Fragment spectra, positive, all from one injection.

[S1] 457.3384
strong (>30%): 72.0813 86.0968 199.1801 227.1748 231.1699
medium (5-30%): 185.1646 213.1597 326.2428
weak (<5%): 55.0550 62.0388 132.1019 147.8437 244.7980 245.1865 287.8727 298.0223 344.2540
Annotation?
C23H45N4O5+; most likely C23H44N4O5 as [M+H]+. No structure assigned. Retention 4.7 min.
Assigned peaks: 326.2428: C17H32N3O3+ (loss of C6H13NO2); 231.1699: C11H23N2O3+; 227.1748: C12H23N2O2+; 213.1597: C11H21N2O2+; 199.1801: C11H23N2O+; 185.1646: C10H21N2O+; 86.0968: C5H12N+; 72.0813: C4H10N+

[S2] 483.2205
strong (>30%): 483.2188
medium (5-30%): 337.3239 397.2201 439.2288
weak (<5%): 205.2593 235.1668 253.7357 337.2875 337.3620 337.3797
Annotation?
No confident match or formula. Retention 4.9 min.

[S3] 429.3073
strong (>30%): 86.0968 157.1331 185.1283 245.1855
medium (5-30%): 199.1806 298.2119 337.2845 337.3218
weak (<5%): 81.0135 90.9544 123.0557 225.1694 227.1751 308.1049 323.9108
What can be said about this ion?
C21H41N4O5+; most likely C21H40N4O5 as [M+H]+. No structure assigned. Likely class: Polypeptides. Retention 4.8 min.
Assigned peaks: 337.2845: C20H37N2O2+ (loss of CH4N2O3); 298.2119: C15H28N3O3+ (loss of C6H13NO2); 245.1855: C12H25N2O3+ (loss of C9H16N2O2); 227.1751: C12H23N2O2+; 199.1806: C11H23N2O+; 185.1283: C9H17N2O2+; 157.1331: C8H17N2O+; 86.0968: C5H12N+
Candidates for C21H40N4O5 [M+H]+, with the chance of each: CC(C)CC(NC(=O)C(CC(C)C)NC(=O)C(CC(C)C)NC(=O)C(C)N)C(=O)O (in silico): 9%; CCC(C)C(NC(=O)C(CC(C)C)NC(=O)C(CC(C)C)NC(=O)C(C)N)C(=O)O (in silico): 3%; something else: 88%

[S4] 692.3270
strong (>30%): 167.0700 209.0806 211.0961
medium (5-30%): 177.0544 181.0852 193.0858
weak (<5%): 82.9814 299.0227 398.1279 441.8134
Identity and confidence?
C35H50NO13+; most likely C35H46O13 as [M+NH4]+. No structure assigned. Retention 4.8 min.
Assigned peaks: 211.0961: C11H15O4+; 209.0806: C11H13O4+; 193.0858: C11H13O3+; 181.0852: C10H13O3+; 177.0544: C10H9O3+; 167.0700: C9H11O3+

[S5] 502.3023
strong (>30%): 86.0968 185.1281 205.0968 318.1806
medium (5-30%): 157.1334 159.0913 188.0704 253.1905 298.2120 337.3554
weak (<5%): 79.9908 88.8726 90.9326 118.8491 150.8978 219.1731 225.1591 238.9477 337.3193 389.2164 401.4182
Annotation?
C26H40N5O5+; most likely C26H39N5O5 as [M+H]+. No structure assigned. Retention 4.9 min.
Assigned peaks: 318.1806: C17H24N3O3+ (loss of C9H16N2O2); 298.2120: C15H28N3O3+; 253.1905: C14H25N2O2+; 205.0968: C11H13N2O2+; 188.0704: C11H10NO2+; 185.1281: C9H17N2O2+; 159.0913: C10H11N2+; 157.1334: C8H17N2O+; 86.0968: C5H12N+

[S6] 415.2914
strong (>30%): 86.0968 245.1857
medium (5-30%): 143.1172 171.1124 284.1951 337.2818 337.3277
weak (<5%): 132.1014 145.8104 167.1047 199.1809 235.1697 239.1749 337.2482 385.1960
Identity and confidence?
C20H39N4O5+; most likely C20H38N4O5 as [M+H]+. No structure assigned. Retention 4.8 min.
Assigned peaks: 245.1857: C12H25N2O3+ (loss of C8H14N2O2); 239.1749: C13H23N2O2+ (loss of C7H16N2O3); 171.1124: C8H15N2O2+; 143.1172: C7H15N2O+; 132.1014: C6H14NO2+; 86.0968: C5H12N+

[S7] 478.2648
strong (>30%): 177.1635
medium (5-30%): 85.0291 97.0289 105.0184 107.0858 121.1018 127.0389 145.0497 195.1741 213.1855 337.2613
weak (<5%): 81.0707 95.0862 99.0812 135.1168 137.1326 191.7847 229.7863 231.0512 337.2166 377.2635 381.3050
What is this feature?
C22H40NO10+; most likely C22H36O10 as [M+NH4]+. No structure assigned. Retention 4.9 min.
Assigned peaks: 337.2613: C20H35NO3+•; 213.1855: C13H25O2+; 195.1741: C13H23O+; 177.1635: C13H21+; 145.0497: C6H9O4+; 137.1326: C10H17+; 135.1168: C10H15+; 127.0389: C6H7O3+; 121.1018: C9H13+; 107.0858: C8H11+; 105.0184: C3H5O4+; 97.0289: C5H5O2+; 95.0862: C7H11+; 85.0291: C4H5O2+

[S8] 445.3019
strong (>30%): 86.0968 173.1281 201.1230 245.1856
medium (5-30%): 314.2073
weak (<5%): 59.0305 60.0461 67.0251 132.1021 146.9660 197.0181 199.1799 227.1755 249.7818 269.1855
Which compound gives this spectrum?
C21H41N4O6+; most likely C21H40N4O6 as [M+H]+. No structure assigned. Retention 4.7 min.
Assigned peaks: 314.2073: C15H28N3O4+ (loss of C6H13NO2); 269.1855: C14H25N2O3+ (loss of C7H16N2O3); 245.1856: C12H25N2O3+; 201.1230: C9H17N2O3+; 199.1799: C11H23N2O+; 173.1281: C8H17N2O2+; 86.0968: C5H12N+

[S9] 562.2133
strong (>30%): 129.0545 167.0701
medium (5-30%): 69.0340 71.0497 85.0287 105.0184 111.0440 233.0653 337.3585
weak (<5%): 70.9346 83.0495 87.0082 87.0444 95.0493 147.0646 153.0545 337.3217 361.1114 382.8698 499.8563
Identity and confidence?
Formula C24H32O14 ([M+NH4]+), rings plus double bonds: 9. No structure assigned. Retention 5.0 min.
Assigned peaks: 233.0653: C9H13O7+; 167.0701: C9H11O3+; 153.0545: C8H9O3+; 129.0545: C6H9O3+; 111.0440: C6H7O2+; 105.0184: C3H5O4+; 85.0287: C4H5O2+; 83.0495: C5H7O+; 71.0497: C4H7O+; 69.0340: C4H5O+

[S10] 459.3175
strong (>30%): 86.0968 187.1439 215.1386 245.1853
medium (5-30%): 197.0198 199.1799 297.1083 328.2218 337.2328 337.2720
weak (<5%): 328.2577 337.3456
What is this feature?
C22H43N4O6+; most likely C22H42N4O6 as [M+H]+. No structure assigned. Retention 4.7 min.
Assigned peaks: 337.2328: C15H33N2O6+ (loss of C7H10N2); 328.2218: C16H30N3O4+ (loss of C6H13NO2); 245.1853: C12H25N2O3+; 215.1386: C10H19N2O3+; 199.1799: C11H23N2O+; 197.0198: C7H5N2O5+; 187.1439: C9H19N2O2+; 86.0968: C5H12N+

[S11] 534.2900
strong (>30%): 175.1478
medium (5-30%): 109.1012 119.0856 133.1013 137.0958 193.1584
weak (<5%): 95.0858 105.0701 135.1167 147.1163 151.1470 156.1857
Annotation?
C25H44NO11+; most likely C25H40O11 as [M+NH4]+. No structure assigned. Retention 4.8 min.
Assigned peaks: 193.1584: C13H21O+; 175.1478: C13H19+; 137.0958: C9H13O+; 133.1013: C10H13+; 119.0856: C9H11+; 109.1012: C8H13+; 95.0858: C7H11+

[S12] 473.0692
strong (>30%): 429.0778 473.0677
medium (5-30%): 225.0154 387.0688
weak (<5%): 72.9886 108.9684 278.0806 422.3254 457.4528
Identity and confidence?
No annotation. Retention 4.8 min.

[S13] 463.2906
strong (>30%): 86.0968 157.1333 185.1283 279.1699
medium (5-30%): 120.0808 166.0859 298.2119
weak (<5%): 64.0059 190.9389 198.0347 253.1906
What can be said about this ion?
C24H39N4O5+; most likely C24H38N4O5 as [M+H]+. No structure assigned. Retention 4.8 min.
Assigned peaks: 298.2119: C15H28N3O3+ (loss of C9H11NO2); 279.1699: C15H23N2O3+ (loss of C9H16N2O2); 185.1283: C9H17N2O2+; 166.0859: C9H12NO2+; 157.1333: C8H17N2O+; 120.0808: C8H10N+; 86.0968: C5H12N+

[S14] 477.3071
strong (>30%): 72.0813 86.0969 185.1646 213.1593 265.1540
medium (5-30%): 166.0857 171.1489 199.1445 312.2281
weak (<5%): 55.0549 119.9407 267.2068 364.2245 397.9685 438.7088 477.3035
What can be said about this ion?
C25H41N4O5+; most likely C25H40N4O5 as [M+H]+. No structure assigned. Likely class: Polypeptides. Retention 4.7 min.
Assigned peaks: 477.3035: C25H41N4O5+ (precursor); 312.2281: C16H30N3O3+ (loss of C9H11NO2); 267.2068: C15H27N2O2+; 265.1540: C14H21N2O3+; 213.1593: C11H21N2O2+; 199.1445: C10H19N2O2+; 185.1646: C10H21N2O+; 171.1489: C9H19N2O+; 166.0857: C9H12NO2+; 86.0969: C5H12N+; 72.0813: C4H10N+
Candidates for C25H40N4O5 [M+H]+, with the chance of each: CC(C)CC(N)C(=O)NC(C(=O)NC(C(=O)NC(Cc1ccccc1)C(=O)O)C(C)C)C(C)C (in silico): 11%; CCC(C)C(N)C(=O)NC(C(=O)NC(C(=O)NC(Cc1ccccc1)C(=O)O)C(C)C)C(C)C (in silico): 7%; something else: 82%

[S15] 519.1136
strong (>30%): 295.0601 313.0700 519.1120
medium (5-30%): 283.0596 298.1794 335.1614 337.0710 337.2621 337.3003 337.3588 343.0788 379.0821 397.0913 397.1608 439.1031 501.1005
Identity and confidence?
C24H23O13+; most likely C24H22O13 as [M+H]+. No structure assigned. Retention 4.7 min.
Assigned peaks: 519.1120: C24H23O13+ (precursor); 501.1005: C24H21O12+ (loss of H2O); 439.1031: C23H19O9+ (loss of CH4O4); 397.0913: C21H17O8+ (loss of C3H6O5); 379.0821: C21H15O7+ (loss of C3H8O6); 337.0710: C19H13O6+ (loss of C5H10O7); 313.0700: C17H13O6+; 295.0601: C17H11O5+; 283.0596: C16H11O5+

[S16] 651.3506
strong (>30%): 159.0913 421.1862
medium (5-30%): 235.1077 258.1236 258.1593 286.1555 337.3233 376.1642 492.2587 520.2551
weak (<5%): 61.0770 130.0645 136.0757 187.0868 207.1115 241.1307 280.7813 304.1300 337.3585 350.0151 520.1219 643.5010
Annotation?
C34H47N6O7+; most likely C34H46N6O7 as [M+H]+. No structure assigned. Retention 5.1 min.
Assigned peaks: 520.2551: C28H34N5O5+ (loss of C6H13NO2); 492.2587: C27H34N5O4+ (loss of C7H13NO3); 421.1862: C23H25N4O4+; 286.1555: C16H20N3O2+; 258.1593: C15H20N3O+; 258.1236: C14H16N3O2+; 235.1077: C12H15N2O3+; 187.0868: C11H11N2O+; 159.0913: C10H11N2+; 136.0757: C8H10NO+; 130.0645: C9H8N+

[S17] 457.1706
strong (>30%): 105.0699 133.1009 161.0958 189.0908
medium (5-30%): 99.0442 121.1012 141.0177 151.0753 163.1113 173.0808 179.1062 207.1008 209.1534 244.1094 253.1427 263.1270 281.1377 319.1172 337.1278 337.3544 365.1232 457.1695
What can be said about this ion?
The ion is C21H29O11+. Retention 5.0 min.
Assigned peaks: 457.1695: C21H29O11+ (precursor); 365.1232: C18H21O8+ (loss of C3H8O3); 337.1278: C17H21O7+ (loss of C4H8O4); 319.1172: C17H19O6+ (loss of C4H10O5); 281.1377: C15H21O5+ (loss of C6H8O6); 263.1270: C15H19O4+ (loss of C6H10O7); 253.1427: C14H21O4+; 209.1534: C13H21O2+; 207.1008: C12H15O3+; 189.0908: C12H13O2+; 179.1062: C11H15O2+; 173.0808: C8H13O4+; 163.1113: C11H15O+; 161.0958: C11H13O+; 151.0753: C9H11O2+; 141.0177: C6H5O4+; 133.1009: C10H13+; 121.1012: C9H13+; 105.0699: C8H9+; 99.0442: C5H7O2+

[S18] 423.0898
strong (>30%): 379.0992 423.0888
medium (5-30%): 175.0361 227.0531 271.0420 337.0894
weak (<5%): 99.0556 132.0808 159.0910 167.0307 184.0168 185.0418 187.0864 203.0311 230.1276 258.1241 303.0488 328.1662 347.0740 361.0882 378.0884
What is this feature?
C17H20NaO11+; most likely C17H20O11 as [M+Na]+. No structure assigned. Retention 4.7 min.
Assigned peaks: 423.0888: C17H20NaO11+ (precursor); 379.0992: C16H20NaO9+ (loss of CO2); 337.0894: C14H18NaO8+ (loss of C3H2O3); 271.0420: C9H12NaO8+ (loss of C8H8O3); 227.0531: C8H12NaO6+ (loss of C9H8O5); 175.0361: C8H8NaO3+
Candidates for C17H20O11 [M+Na]+, with the chance of each: COC(=O)c1ccccc1OC1OC(COC(=O)CC(=O)O)C(O)C(O)C1O (in silico): 21%; something else: 79%

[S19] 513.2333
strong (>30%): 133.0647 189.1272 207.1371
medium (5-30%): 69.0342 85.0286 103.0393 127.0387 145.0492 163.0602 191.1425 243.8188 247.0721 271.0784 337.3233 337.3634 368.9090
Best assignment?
The ion is C25H37O11+. Retention 5.0 min.
Assigned peaks: 207.1371: C13H19O2+; 191.1425: C13H19O+; 189.1272: C13H17O+; 163.0602: C6H11O5+; 145.0492: C6H9O4+; 133.0647: C9H9O+; 127.0387: C6H7O3+; 103.0393: C4H7O3+; 85.0286: C4H5O2+; 69.0342: C4H5O+
Candidates for C25H38O12 [M+H-H2O]+, with the chance of each: CC1=CC(=O)CC(C)(C)C1(O)C=CC(C)OC1OC(COC(=O)CC(C)(O)CC(=O)O)C(O)C(O)C1O: 12%; something else: 88%

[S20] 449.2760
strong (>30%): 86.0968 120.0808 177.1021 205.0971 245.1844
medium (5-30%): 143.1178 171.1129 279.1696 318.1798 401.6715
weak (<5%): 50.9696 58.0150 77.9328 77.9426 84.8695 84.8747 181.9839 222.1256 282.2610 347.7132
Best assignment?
C23H37N4O5+; most likely C23H36N4O5 as [M+H]+. No structure assigned. Likely class: Polypeptides. Retention 5.0 min.
Assigned peaks: 318.1798: C17H24N3O3+ (loss of C6H13NO2); 279.1696: C15H23N2O3+ (loss of C8H14N2O2); 205.0971: C11H13N2O2+; 177.1021: C10H13N2O+; 171.1129: C8H15N2O2+; 143.1178: C7H15N2O+; 120.0808: C8H10N+; 86.0968: C5H12N+

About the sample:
Species: Ficus carica
Mass spectrometer: Orbitrap Fusion
Run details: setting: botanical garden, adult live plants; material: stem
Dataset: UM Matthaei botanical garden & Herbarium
